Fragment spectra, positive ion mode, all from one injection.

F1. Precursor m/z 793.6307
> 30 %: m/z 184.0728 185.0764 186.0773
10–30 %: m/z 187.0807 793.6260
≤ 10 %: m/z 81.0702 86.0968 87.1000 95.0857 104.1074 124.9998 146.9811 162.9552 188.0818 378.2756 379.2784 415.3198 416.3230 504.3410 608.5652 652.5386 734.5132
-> Unassigned. Eluted at 698 s. Energy setting: 25.

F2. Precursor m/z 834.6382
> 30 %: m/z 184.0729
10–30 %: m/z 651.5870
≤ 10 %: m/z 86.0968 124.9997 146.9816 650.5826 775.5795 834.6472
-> Ion formula C49H89NO7P+; adduct and structure open. Eluted at 702 s. Energy setting: 25.
Annotated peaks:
  834.6472 C49H89NO7P+ precursor
  651.5870 C48H75+
  184.0729 C5H15NO4P+
  86.0968 C5H12N+

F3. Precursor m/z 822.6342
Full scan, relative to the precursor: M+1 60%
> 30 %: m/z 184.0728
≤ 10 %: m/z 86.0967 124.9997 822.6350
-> Ion C48H89NO7P+, likely [M+H]+ of C48H88NO7P; structure open. Likely class: Glycerophospholipids. Eluted at 701 s. Energy setting: 25.
Annotated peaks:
  822.6350 C48H89NO7P+ precursor
  184.0728 C5H15NO4P+

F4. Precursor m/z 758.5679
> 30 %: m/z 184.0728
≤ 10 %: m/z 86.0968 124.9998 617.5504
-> [M+H]+ of PC 34:2, C42H80NO8P. Eluted at 701 s. Energy setting: 25.
Annotated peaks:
  184.0728 C5H15NO4P+

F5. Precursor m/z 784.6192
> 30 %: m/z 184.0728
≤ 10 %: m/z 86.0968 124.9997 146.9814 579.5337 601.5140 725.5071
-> Ion C45H87NO7P+, likely [M+H]+ of C45H86NO7P; structure open. Likely class: Glycerophospholipids. Eluted at 698 s. Energy setting: 25.
Annotated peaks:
  184.0728 C5H15NO4P+
  86.0968 C5H12N+

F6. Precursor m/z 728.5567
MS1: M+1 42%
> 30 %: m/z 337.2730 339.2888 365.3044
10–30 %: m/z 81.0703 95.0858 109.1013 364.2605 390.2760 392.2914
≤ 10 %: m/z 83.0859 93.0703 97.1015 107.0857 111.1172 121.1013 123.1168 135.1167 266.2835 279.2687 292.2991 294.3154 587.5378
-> Ion C41H79NO7P+, likely [M+H]+ of C41H78NO7P; structure open. Likely class: Glycerophospholipids. Eluted at 703 s. Energy setting: 25.
Annotated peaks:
  392.2914 C20H43NO4P+
  390.2760 C20H41NO4P+
  365.3044 C23H41O3+
  364.2605 C18H39NO4P+
  339.2888 C21H39O3+
  337.2730 C21H37O3+
  294.3154 C20H40N+
  292.2991 C20H38N+
  266.2835 C18H36N+
  135.1167 C10H15+
  123.1168 C9H15+
  121.1013 C9H13+
  109.1013 C8H13+
  97.1015 C7H13+
  95.0858 C7H11+
  83.0859 C6H11+
  81.0703 C6H9+

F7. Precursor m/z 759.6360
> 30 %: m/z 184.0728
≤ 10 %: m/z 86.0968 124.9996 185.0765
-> [M+H]+ of SM 38:1;O2, C43H87N2O6P. Eluted at 703 s. Energy setting: 25.
Annotated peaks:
  184.0728 C5H15NO4P+

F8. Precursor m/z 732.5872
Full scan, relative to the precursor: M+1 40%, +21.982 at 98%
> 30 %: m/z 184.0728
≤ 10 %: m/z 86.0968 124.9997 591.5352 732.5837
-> [M+H]+ of PC O-33:1, C41H82NO7P. Eluted at 700 s. Energy setting: 25.
Annotated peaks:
  732.5837 C41H83NO7P+ precursor
  591.5352 C38H71O4+
  184.0728 C5H15NO4P+

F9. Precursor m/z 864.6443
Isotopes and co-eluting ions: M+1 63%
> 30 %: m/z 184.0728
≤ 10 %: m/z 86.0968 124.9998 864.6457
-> Ion C50H91NO8P+, likely [M+H]+ of C50H90NO8P; structure open. Likely class: Glycerophospholipids. Eluted at 699 s. Energy setting: 25.
Annotated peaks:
  864.6457 C50H91NO8P+ precursor
  184.0728 C5H15NO4P+

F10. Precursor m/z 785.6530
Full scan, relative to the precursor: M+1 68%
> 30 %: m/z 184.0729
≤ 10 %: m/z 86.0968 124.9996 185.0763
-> [M+H]+ of SM 40:2;O2, C45H89N2O6P. Eluted at 703 s. Energy setting: 25.
Annotated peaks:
  184.0729 C5H15NO4P+

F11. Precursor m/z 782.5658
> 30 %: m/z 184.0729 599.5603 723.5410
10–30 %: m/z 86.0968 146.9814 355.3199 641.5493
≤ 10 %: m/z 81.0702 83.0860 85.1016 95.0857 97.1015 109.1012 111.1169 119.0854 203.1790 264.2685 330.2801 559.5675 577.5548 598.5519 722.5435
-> Ion formula C42H82NNaO8P+; adduct and structure open. This ion alone may not settle the call. Eluted at 697 s. Energy setting: 25.
Annotated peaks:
  641.5493 C40H74NaO4+
  599.5603 C37H75O5+
  598.5519 C38H73NNaO2+
  355.3199 C22H43O3+
  146.9814 C2H5NaO4P+
  86.0968 C5H12N+

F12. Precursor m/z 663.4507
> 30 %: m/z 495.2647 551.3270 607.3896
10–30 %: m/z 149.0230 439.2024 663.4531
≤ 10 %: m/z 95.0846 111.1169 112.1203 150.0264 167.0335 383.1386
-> Putatively Tris(2,4-di-tert-butylphenyl)phosphate (C42H63O4P, [M+H]+): CC(C)(C)c1ccc(OP(=O)(Oc2ccc(C(C)(C)C)cc2C(C)(C)C)Oc2ccc(C(C)(C)C)cc2C(C)(C)C)c(C(C)(C)C)c1. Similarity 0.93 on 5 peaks. Eluted at 699 s. Energy setting: 25.
Annotated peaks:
  663.4531 C42H64O4P+ precursor
  607.3896 C38H56O4P+
  551.3270 C34H48O4P+
  495.2647 C30H40O4P+
  439.2024 C26H32O4P+

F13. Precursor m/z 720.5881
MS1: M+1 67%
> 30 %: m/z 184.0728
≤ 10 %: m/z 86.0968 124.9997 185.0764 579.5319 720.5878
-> Lipid: PC O-32:0 (C40H82NO7P, [M+H]+). Only the total of carbons and double bonds is known. Eluted at 703 s. Energy setting: 25.
Annotated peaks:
  720.5878 C40H83NO7P+ precursor
  184.0728 C5H15NO4P+

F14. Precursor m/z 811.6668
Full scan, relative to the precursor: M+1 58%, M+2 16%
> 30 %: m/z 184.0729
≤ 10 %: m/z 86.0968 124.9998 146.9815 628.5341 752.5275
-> [M+H]+ of SM 42:3;O2, C47H91N2O6P. Eluted at 702 s. Energy setting: 25.
Annotated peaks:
  184.0729 C5H15NO4P+
  86.0968 C5H12N+

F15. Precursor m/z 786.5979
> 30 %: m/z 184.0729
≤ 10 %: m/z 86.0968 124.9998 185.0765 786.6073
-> Ion formula C44H85NO8P+; adduct and structure open. Eluted at 704 s. Energy setting: 25.
Annotated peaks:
  786.6073 C44H85NO8P+ precursor
  184.0729 C5H15NO4P+

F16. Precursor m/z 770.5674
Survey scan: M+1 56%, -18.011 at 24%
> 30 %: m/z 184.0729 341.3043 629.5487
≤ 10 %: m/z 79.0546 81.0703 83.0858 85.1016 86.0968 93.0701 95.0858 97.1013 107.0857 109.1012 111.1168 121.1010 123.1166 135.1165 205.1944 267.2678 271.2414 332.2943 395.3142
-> Ion formula C43H81NO8P+; adduct and structure open. Likely class: Glycerophospholipids. Eluted at 704 s. Energy setting: 25.
Annotated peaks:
  629.5487 C41H73O4+
  341.3043 C21H41O3+
  205.1944 C15H25+
  184.0729 C5H15NO4P+
  109.1012 C8H13+
  95.0858 C7H11+
  93.0701 C7H9+
  81.0703 C6H9+

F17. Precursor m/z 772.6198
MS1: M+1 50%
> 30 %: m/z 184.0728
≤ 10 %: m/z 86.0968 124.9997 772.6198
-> [M+H]+ of PC O-36:2, C44H86NO7P. Eluted at 700 s. Energy setting: 25.
Annotated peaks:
  772.6198 C44H87NO7P+ precursor
  184.0728 C5H15NO4P+

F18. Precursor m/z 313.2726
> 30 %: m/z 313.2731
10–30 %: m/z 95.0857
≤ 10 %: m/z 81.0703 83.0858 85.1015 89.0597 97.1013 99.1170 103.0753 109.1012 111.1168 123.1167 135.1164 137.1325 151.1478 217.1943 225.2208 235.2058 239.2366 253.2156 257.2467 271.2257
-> Ion formula C19H37O3+; adduct and structure open. Likely class: Glycerolipids. Possibly formed in the source. Eluted at 702 s. Energy setting: 25.
Annotated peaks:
  313.2731 C19H37O3+ precursor
  257.2467 C16H33O2+
  253.2156 C16H29O2+
  239.2366 C16H31O+
  235.2058 C16H27O+
  225.2208 C15H29O+
  217.1943 C16H25+
  151.1478 C11H19+
  137.1325 C10H17+
  135.1164 C10H15+
  123.1167 C9H15+
  111.1168 C8H15+
  109.1012 C8H13+
  103.0753 C5H11O2+
  99.1170 C7H15+
  97.1013 C7H13+
  95.0857 C7H11+
  85.1015 C6H13+
  83.0858 C6H11+
  81.0703 C6H9+

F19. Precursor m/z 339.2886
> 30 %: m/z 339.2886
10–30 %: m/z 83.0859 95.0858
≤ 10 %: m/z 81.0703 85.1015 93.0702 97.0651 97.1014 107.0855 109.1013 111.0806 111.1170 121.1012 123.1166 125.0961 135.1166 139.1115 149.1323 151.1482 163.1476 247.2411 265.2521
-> Ion formula C21H39O3+; adduct and structure open. Eluted at 703 s. Energy setting: 25.
Annotated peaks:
  339.2886 C21H39O3+ precursor
  265.2521 C18H33O+
  163.1476 C12H19+
  151.1482 C11H19+
  149.1323 C11H17+
  139.1115 C9H15O+
  135.1166 C10H15+
  125.0961 C8H13O+
  123.1166 C9H15+
  121.1012 C9H13+
  111.1170 C8H15+
  111.0806 C7H11O+
  109.1013 C8H13+
  107.0855 C8H11+
  97.1014 C7H13+
  97.0651 C6H9O+
  95.0858 C7H11+
  93.0702 C7H9+
  85.1015 C6H13+
  83.0859 C6H11+
  81.0703 C6H9+

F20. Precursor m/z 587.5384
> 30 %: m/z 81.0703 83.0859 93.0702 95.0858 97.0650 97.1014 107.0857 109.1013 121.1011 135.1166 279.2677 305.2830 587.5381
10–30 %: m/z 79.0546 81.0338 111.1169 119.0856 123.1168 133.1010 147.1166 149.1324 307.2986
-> Ion formula probably C39H71O3+. Eluted at 701 s. Energy setting: 25.
Annotated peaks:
  587.5381 C39H71O3+ precursor
  279.2677 C19H35O+
  149.1324 C11H17+
  147.1166 C11H15+
  135.1166 C10H15+
  133.1010 C10H13+
  123.1168 C9H15+
  121.1011 C9H13+
  119.0856 C9H11+
  111.1169 C8H15+
  109.1013 C8H13+
  107.0857 C8H11+
  97.1014 C7H13+
  97.0650 C6H9O+
  95.0858 C7H11+
  93.0702 C7H9+
  83.0859 C6H11+
  81.0703 C6H9+
  81.0338 C5H5O+
  79.0546 C6H7+

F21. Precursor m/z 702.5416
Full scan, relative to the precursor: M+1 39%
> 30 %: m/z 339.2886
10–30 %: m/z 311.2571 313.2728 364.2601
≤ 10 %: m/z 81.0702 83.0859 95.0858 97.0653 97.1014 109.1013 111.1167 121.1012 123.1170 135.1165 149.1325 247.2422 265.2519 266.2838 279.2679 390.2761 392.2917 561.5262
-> Ion formula C39H77NO7P+; adduct and structure open. Likely class: Glycerophospholipids. Eluted at 699 s. Energy setting: 25.
Annotated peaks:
  392.2917 C20H43NO4P+
  364.2601 C22H36O4+•
  339.2886 C21H39O3+
  266.2838 C18H36N+
  121.1012 C9H13+
  95.0858 C7H11+

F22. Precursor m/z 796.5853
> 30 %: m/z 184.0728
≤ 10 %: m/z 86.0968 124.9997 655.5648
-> Ion formula C45H83NO8P+; adduct and structure open. Eluted at 702 s. Energy setting: 25.
Annotated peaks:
  655.5648 C43H75O4+
  184.0728 C5H15NO4P+

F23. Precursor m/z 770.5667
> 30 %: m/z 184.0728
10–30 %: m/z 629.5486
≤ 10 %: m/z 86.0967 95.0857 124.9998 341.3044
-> Ion formula C43H81NO8P+; adduct and structure open. Likely class: Glycerophospholipids. Eluted at 697 s. Energy setting: 25.
Annotated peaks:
  629.5486 C41H73O4+
  341.3044 C21H41O3+
  184.0728 C5H15NO4P+

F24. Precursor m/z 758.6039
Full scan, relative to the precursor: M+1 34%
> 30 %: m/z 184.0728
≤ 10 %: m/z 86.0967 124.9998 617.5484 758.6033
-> Ion C43H85NO7P+, likely [M+H]+ of C43H84NO7P; structure open. Likely class: Glycerophospholipids. Eluted at 700 s. Energy setting: 25.
Annotated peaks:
  758.6033 C43H85NO7P+ precursor
  184.0728 C5H15NO4P+

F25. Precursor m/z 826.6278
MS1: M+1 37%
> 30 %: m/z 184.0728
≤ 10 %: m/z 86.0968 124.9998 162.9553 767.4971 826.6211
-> Ion formula C47H89NO8P+; adduct and structure open. Likely class: Glycerophospholipids. Eluted at 704 s. Energy setting: 25.
Annotated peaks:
  184.0728 C5H15NO4P+
  86.0968 C5H12N+

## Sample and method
Species: Homo sapiens
MS platform: ABI Sciex 6600 TripleTOF
Sample: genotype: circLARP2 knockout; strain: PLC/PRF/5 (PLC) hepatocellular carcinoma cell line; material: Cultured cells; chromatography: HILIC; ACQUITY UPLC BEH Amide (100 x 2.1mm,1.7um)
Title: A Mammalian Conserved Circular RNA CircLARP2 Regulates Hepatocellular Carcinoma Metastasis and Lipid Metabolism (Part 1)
